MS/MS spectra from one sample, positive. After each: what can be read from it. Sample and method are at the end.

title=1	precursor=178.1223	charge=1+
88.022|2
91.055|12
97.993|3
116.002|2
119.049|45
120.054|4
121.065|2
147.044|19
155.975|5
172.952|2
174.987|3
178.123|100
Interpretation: The ion is C11H16NO+. Confidence 1.00. Elutes at 3.8 min.
Peaks: 178.123 C11H16NO+ (precursor); 121.065 C8H9O+ (C3H7N lost); 119.049 C8H7O+ (C3H9N lost); 91.055 C7H7+ (C4H9NO lost)

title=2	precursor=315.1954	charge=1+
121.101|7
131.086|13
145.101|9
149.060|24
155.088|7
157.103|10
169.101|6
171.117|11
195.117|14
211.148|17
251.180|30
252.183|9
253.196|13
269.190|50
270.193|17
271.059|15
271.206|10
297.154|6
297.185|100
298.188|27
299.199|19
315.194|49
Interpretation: The ion is C20H27O3+. Confidence 1.00. Elutes at 3.9 min.
Peaks: 315.194 C20H27O3+ (precursor); 297.185 C20H25O2+ (H2O lost); 271.206 C19H27O+ (CO2 lost); 269.190 C19H25O+ (CH2O2 lost); 253.196 C19H25+ (CH2O3 lost); 251.180 C19H23+ (CH2O2 + H2O lost); 211.148 C16H19+; 195.117 C15H15+; 171.117 C13H15+; 169.101 C13H13+; 149.060 C9H9O2+; 145.101 C11H13+; 131.086 C10H11+; 121.101 C9H13+

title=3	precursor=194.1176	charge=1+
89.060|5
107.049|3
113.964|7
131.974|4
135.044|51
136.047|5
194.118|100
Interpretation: The ion is C11H16NO2+. Confidence 0.99. Elutes at 3.9 min.
Peaks: 194.118 C11H16NO2+ (precursor); 135.044 C8H7O2+ (C3H9N lost); 107.049 C7H7O+ (C4H9NO lost)

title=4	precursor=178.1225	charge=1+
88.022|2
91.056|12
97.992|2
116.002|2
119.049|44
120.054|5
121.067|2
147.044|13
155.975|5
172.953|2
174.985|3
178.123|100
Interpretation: The ion is C11H16NO+. Confidence 1.00. Elutes at 3.9 min.
Peaks: 178.123 C11H16NO+ (precursor); 119.049 C8H7O+ (C3H9N lost)

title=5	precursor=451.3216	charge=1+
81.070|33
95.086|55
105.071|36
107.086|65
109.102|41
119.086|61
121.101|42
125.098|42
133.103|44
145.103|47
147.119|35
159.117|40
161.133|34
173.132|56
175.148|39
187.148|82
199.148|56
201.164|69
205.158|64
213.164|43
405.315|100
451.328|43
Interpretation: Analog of Betulonic acid (C=C(C)C1CCC2(C(=O)O)CCC3(C)C(CCC4C5(C)CCC(=O)C(C)(C)C5CCC43C)C12); mass difference -4.0313, -H4. Formula C30H42O3, [M+H]+. Suggests four fewer hydrogens (two more double bonds or rings). The formula is firmer than the structure. Elutes at 4.0 min.
Peaks: 405.315 C29H41O+ (CH2O2 lost); 213.164 C16H21+; 201.164 C15H21+; 199.148 C15H19+; 187.148 C14H19+; 175.148 C13H19+; 173.132 C13H17+; 161.133 C12H17+; 159.117 C12H15+; 121.101 C9H13+; 119.086 C9H11+; 109.102 C8H13+; 107.086 C8H11+; 95.086 C7H11+; 81.070 C6H9+

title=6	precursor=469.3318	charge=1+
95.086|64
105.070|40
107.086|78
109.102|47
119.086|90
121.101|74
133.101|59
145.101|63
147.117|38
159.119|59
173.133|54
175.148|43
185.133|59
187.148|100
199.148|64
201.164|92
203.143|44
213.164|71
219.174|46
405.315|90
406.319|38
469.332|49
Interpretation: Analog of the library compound (C=C(C)C1CCC2(C(=O)O)CCC3(C)C(CCC4C5(C)CCC(=O)C(C)(C)C5C(O)CC43C)C12); mass difference -2.0157, -H2. Likely C30H44O4, observed as [M+H]+. Most simply two fewer hydrogens (one more ring or double bond), position undetermined. The formula is firmer than the structure. Elutes at 4.0 min.
Peaks: 469.332 C30H45O4+ (precursor); 405.315 C29H41O+ (CH2O2 + H2O lost); 219.174 C15H23O+; 213.164 C16H21+; 203.143 C14H19O+; 201.164 C15H21+; 199.148 C15H19+; 187.148 C14H19+; 185.133 C14H17+; 175.148 C13H19+; 173.133 C13H17+; 147.117 C11H15+; 145.101 C11H13+; 133.101 C10H13+; 121.101 C9H13+; 119.086 C9H11+; 109.102 C8H13+; 107.086 C8H11+; 105.070 C8H9+; 95.086 C7H11+

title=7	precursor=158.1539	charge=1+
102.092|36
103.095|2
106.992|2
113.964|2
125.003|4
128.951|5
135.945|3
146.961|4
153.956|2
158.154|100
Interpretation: Likely formula C9H19NO ([M+H]+, ion C9H20NO+). Confidence 0.97. Elutes at 4.0 min.
Peaks: 158.154 C9H20NO+ (precursor); 102.092 C5H12NO+ (C4H8 lost)

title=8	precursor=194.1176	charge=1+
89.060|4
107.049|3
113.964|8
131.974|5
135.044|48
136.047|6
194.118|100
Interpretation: The ion is C11H16NO2+. Confidence 0.99. Elutes at 4.0 min.
Peaks: 194.118 C11H16NO2+ (precursor); 135.044 C8H7O2+ (C3H9N lost); 107.049 C7H7O+ (C4H9NO lost)

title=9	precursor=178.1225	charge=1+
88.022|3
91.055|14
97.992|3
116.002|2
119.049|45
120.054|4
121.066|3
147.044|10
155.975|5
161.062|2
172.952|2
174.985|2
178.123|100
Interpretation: The ion is C11H16NO+. Confidence 1.00. Elutes at 4.0 min.
Peaks: 178.123 C11H16NO+ (precursor); 119.049 C8H7O+ (C3H9N lost); 91.055 C7H7+ (C4H9NO lost)

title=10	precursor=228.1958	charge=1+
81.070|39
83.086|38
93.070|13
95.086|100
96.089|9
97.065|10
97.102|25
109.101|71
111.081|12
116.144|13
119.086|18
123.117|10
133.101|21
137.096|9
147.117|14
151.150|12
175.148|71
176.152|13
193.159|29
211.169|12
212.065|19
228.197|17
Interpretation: The ion is C13H26NO2+. Confidence 1.00. Elutes at 4.1 min.
Peaks: 228.197 C13H26NO2+ (precursor); 211.169 C13H23O2+ (NH3 lost); 193.159 C13H21O+ (H2O + NH3 lost); 175.148 C13H19+ (2 H2O + NH3 lost); 147.117 C11H15+ (C2H11NO2 lost); 133.101 C10H13+ (C3H13NO2 lost); 123.117 C9H15+; 119.086 C9H11+; 116.144 C7H18N+; 111.081 C7H11O+; 109.101 C8H13+; 97.102 C7H13+; 97.065 C6H9O+; 95.086 C7H11+; 93.070 C7H9+; 83.086 C6H11+; 81.070 C6H9+

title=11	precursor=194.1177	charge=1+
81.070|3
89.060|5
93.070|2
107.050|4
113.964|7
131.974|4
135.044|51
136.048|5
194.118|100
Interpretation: The ion is C11H16NO2+. Confidence 0.99. Elutes at 4.1 min.
Peaks: 194.118 C11H16NO2+ (precursor); 135.044 C8H7O2+ (C3H9N lost); 107.050 C7H7O+ (C4H9NO lost); 93.070 C7H9+; 81.070 C6H9+

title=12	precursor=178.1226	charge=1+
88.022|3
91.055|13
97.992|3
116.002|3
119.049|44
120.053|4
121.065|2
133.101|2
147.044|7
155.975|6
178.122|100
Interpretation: The ion is C11H16NO+. Confidence 1.00. Elutes at 4.1 min.
Peaks: 178.122 C11H16NO+ (precursor); 133.101 C10H13+ (CH3NO lost); 121.065 C8H9O+ (C3H7N lost); 119.049 C8H7O+ (C3H9N lost); 91.055 C7H7+ (C4H9NO lost)

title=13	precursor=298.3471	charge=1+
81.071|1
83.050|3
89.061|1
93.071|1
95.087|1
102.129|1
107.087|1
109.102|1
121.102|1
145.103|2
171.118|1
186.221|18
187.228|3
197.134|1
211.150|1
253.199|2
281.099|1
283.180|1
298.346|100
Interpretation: The ion is C20H44N+. Class: Organonitrogen compounds. Confidence 0.92. Elutes at 4.2 min.
Peaks: 298.346 C20H44N+ (precursor); 186.221 C12H28N+; 102.129 C6H16N+

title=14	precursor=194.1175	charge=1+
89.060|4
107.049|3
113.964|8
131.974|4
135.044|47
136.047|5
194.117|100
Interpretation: The ion is C11H16NO2+. Confidence 0.99. Elutes at 4.2 min.
Peaks: 194.117 C11H16NO2+ (precursor); 135.044 C8H7O2+ (C3H9N lost); 107.049 C7H7O+ (C4H9NO lost)

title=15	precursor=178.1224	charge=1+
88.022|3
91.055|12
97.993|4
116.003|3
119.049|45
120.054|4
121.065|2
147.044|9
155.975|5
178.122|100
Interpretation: The ion is C11H16NO+. Confidence 1.00. Elutes at 4.2 min.
Peaks: 178.122 C11H16NO+ (precursor); 121.065 C8H9O+ (C3H7N lost); 119.049 C8H7O+ (C3H9N lost); 91.055 C7H7+ (C4H9NO lost)

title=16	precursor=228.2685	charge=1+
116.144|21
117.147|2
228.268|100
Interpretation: The ion is C15H34N+. Confidence 1.00. Elutes at 4.3 min.
Peaks: 228.268 C15H34N+ (precursor); 116.144 C7H18N+

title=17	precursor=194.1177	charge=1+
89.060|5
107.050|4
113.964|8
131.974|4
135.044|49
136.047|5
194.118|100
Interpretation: The ion is C11H16NO2+. Confidence 0.99. Elutes at 4.3 min.
Peaks: 194.118 C11H16NO2+ (precursor); 135.044 C8H7O2+ (C3H9N lost); 107.050 C7H7O+ (C4H9NO lost)

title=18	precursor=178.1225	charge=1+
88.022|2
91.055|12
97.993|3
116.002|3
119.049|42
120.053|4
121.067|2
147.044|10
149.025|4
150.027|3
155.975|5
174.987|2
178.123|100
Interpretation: The ion is C11H16NO+. Confidence 1.00. Elutes at 4.3 min.
Peaks: 178.123 C11H16NO+ (precursor); 119.049 C8H7O+ (C3H9N lost); 91.055 C7H7+ (C4H9NO lost)

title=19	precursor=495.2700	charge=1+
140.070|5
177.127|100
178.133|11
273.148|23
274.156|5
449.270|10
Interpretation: No confident match or formula. Elutes at 4.3 min.

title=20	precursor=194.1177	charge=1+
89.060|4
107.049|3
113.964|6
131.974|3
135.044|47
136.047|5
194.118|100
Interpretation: The ion is C11H16NO2+. Confidence 0.99. Elutes at 4.4 min.
Peaks: 194.118 C11H16NO2+ (precursor); 135.044 C8H7O2+ (C3H9N lost); 107.049 C7H7O+ (C4H9NO lost)

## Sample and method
Species named by the depositors: Homo sapiens
Mass spectrometer: Q Exactive
Preparation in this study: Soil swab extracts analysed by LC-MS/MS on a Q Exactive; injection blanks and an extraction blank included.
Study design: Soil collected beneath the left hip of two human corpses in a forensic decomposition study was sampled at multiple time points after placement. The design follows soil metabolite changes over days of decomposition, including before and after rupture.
This injection: material: soil beneath corpse left hip; time: 6 days since placement; health: post rupture; setting: pine forest; treatment: corpse decomposition
Project: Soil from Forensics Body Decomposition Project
